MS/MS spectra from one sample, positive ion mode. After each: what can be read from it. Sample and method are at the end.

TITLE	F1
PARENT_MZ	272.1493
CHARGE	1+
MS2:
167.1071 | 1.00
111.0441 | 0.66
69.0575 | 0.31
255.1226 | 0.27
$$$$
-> Ion formula C13H22NO5+; adduct and structure open. Retention time: 1670 s. CE 30.
Peak formulas, by exact mass: 111.0441: C6H7O2+ | 167.1071: C10H15O2+ | 255.1226: C13H19O5+ (NH3 lost)

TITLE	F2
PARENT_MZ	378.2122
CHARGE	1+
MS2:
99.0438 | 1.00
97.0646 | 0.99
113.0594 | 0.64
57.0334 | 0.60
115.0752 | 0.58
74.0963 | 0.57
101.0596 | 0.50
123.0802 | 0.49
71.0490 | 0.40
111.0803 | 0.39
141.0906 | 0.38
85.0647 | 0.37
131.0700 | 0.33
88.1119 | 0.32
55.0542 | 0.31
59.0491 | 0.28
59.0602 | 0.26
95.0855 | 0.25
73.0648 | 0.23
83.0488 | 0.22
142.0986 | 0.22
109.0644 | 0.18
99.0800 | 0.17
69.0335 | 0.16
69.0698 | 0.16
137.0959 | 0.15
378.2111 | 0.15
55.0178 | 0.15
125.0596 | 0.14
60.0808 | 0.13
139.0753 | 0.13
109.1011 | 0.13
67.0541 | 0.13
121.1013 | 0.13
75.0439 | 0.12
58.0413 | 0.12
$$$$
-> Ion formula C17H32NO8+; adduct and structure open. Retention time: 1670 s. CE 30.
Peak formulas, by exact mass: 55.0178: C3H3O+ | 55.0542: C4H7+ | 57.0334: C3H5O+ | 59.0491: C3H7O+ | 67.0541: C5H7+ | 69.0335: C4H5O+ | 69.0698: C5H9+ | 71.0490: C4H7O+ | 73.0648: C4H9O+ | 75.0439: C3H7O2+ | 83.0488: C5H7O+ | 85.0647: C5H9O+ | 95.0855: C7H11+ | 97.0646: C6H9O+ | 99.0438: C5H7O2+ | 99.0800: C6H11O+ | 101.0596: C5H9O2+ | 109.0644: C7H9O+ | 109.1011: C8H13+ | 111.0803: C7H11O+ | 113.0594: C6H9O2+ | 115.0752: C6H11O2+ | 121.1013: C9H13+ | 123.0802: C8H11O+ | 125.0596: C7H9O2+ | 131.0700: C6H11O3+ | 137.0959: C9H13O+ | 139.0753: C8H11O2+ | 141.0906: C8H13O2+ | 378.2111: precursor

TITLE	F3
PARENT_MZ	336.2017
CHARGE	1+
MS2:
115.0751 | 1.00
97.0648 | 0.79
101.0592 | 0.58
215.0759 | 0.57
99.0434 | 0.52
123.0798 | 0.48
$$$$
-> Ion formula C15H30NO7+; adduct and structure open. Retention time: 1670 s. CE 30.
Peak formulas, by exact mass: 97.0648: C6H9O+ | 99.0434: C5H7O2+ | 101.0592: C5H9O2+ | 115.0751: C6H11O2+ | 123.0798: C8H11O+

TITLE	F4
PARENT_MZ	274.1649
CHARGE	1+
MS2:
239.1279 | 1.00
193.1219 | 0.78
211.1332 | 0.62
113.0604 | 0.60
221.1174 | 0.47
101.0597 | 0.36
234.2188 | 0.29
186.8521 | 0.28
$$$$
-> Ion C13H24NO5+, likely [M+NH4]+ of C13H20O5; structure open. Retention time: 1670 s. CE 30.
Peak formulas, by exact mass: 101.0597: C5H9O2+ | 113.0604: C6H9O2+ | 193.1219: C12H17O2+ (CH7NO3 lost) | 211.1332: C12H19O3+ (CH5NO2 lost) | 221.1174: C13H17O3+ (2 H2O + NH3 lost) | 239.1279: C13H19O4+ (H2O + NH3 lost)

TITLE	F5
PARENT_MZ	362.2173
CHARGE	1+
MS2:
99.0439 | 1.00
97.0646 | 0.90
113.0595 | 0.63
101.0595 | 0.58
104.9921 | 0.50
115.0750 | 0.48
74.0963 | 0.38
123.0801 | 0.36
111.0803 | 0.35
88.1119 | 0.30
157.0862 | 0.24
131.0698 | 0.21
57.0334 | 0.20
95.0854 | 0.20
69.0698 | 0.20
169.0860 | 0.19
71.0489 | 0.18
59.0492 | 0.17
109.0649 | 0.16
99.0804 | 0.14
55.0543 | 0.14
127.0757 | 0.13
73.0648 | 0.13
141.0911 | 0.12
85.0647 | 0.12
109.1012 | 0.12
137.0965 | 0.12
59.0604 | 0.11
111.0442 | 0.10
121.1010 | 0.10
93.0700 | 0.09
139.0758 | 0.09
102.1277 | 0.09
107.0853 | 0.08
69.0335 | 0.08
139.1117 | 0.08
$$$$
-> Ion formula C17H32NO7+; adduct and structure open. Retention time: 1669 s. CE 30.
Peak formulas, by exact mass: 55.0543: C4H7+ | 57.0334: C3H5O+ | 59.0492: C3H7O+ | 69.0335: C4H5O+ | 69.0698: C5H9+ | 71.0489: C4H7O+ | 73.0648: C4H9O+ | 85.0647: C5H9O+ | 93.0700: C7H9+ | 95.0854: C7H11+ | 97.0646: C6H9O+ | 99.0439: C5H7O2+ | 99.0804: C6H11O+ | 101.0595: C5H9O2+ | 107.0853: C8H11+ | 109.0649: C7H9O+ | 109.1012: C8H13+ | 111.0442: C6H7O2+ | 111.0803: C7H11O+ | 113.0595: C6H9O2+ | 115.0750: C6H11O2+ | 121.1010: C9H13+ | 123.0801: C8H11O+ | 127.0757: C7H11O2+ | 131.0698: C6H11O3+ | 137.0965: C9H13O+ | 139.0758: C8H11O2+ | 139.1117: C9H15O+ | 141.0911: C8H13O2+ | 157.0862: C8H13O3+ | 169.0860: C9H13O3+

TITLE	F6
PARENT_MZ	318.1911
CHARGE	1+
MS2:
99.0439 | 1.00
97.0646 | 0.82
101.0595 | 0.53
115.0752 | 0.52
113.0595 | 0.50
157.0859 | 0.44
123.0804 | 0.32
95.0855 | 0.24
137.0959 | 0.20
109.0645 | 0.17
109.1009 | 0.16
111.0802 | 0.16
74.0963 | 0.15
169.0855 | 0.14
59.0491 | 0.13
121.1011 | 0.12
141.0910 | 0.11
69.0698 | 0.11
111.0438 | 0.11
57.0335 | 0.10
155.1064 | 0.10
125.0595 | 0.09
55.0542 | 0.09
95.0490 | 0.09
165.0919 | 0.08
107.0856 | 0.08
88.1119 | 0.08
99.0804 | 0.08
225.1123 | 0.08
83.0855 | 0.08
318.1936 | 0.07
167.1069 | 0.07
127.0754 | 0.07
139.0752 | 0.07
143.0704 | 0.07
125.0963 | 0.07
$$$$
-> Ion formula C15H28NO6+; adduct and structure open. Retention time: 1667 s. CE 30.
Peak formulas, by exact mass: 55.0542: C4H7+ | 57.0335: C3H5O+ | 59.0491: C3H7O+ | 69.0698: C5H9+ | 83.0855: C6H11+ | 95.0490: C6H7O+ | 95.0855: C7H11+ | 97.0646: C6H9O+ | 99.0439: C5H7O2+ | 99.0804: C6H11O+ | 101.0595: C5H9O2+ | 107.0856: C8H11+ | 109.0645: C7H9O+ | 109.1009: C8H13+ | 111.0438: C6H7O2+ | 111.0802: C7H11O+ | 113.0595: C6H9O2+ | 115.0752: C6H11O2+ | 121.1011: C9H13+ | 123.0804: C8H11O+ | 125.0595: C7H9O2+ | 125.0963: C8H13O+ | 127.0754: C7H11O2+ | 137.0959: C9H13O+ | 139.0752: C8H11O2+ | 141.0910: C8H13O2+ | 143.0704: C7H11O3+ | 155.1064: C9H15O2+ | 157.0859: C8H13O3+ | 167.1069: C10H15O2+ | 169.0855: C9H13O3+ | 225.1123: C12H17O4+ (C3H11NO2 lost) | 318.1936: precursor

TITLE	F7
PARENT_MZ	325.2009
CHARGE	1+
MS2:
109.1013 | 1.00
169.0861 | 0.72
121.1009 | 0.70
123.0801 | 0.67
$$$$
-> Ion formula C18H29O5+; adduct and structure open. Retention time: 1669 s. CE 30.
Peak formulas, by exact mass: 109.1013: C8H13+ | 121.1009: C9H13+ | 123.0801: C8H11O+ | 169.0861: C9H13O3+

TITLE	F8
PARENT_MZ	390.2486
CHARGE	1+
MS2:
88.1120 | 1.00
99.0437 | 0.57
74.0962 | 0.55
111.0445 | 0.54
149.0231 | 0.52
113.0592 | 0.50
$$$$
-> Ion formula probably C19H36NO7+. Retention time: 1670 s. CE 30.
Peak formulas, by exact mass: 74.0962: C4H12N+ | 88.1120: C5H14N+ | 99.0437: C5H7O2+ | 111.0445: C6H7O2+ | 113.0592: C6H9O2+ | 149.0231: C8H5O3+

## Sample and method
Source: Caenorhabditis elegans
MS platform: Thermo Orbitrap ID-X Tribrid
Medium: NGM plates with OP50, 51 mM NaCl
Genotype: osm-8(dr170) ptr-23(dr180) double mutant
Material: whole worms (day 1 adults)
Method: positive mode lipidomics, C18
Time: day 1 adult
Run details: sample source: C.Elegans tissue
Project: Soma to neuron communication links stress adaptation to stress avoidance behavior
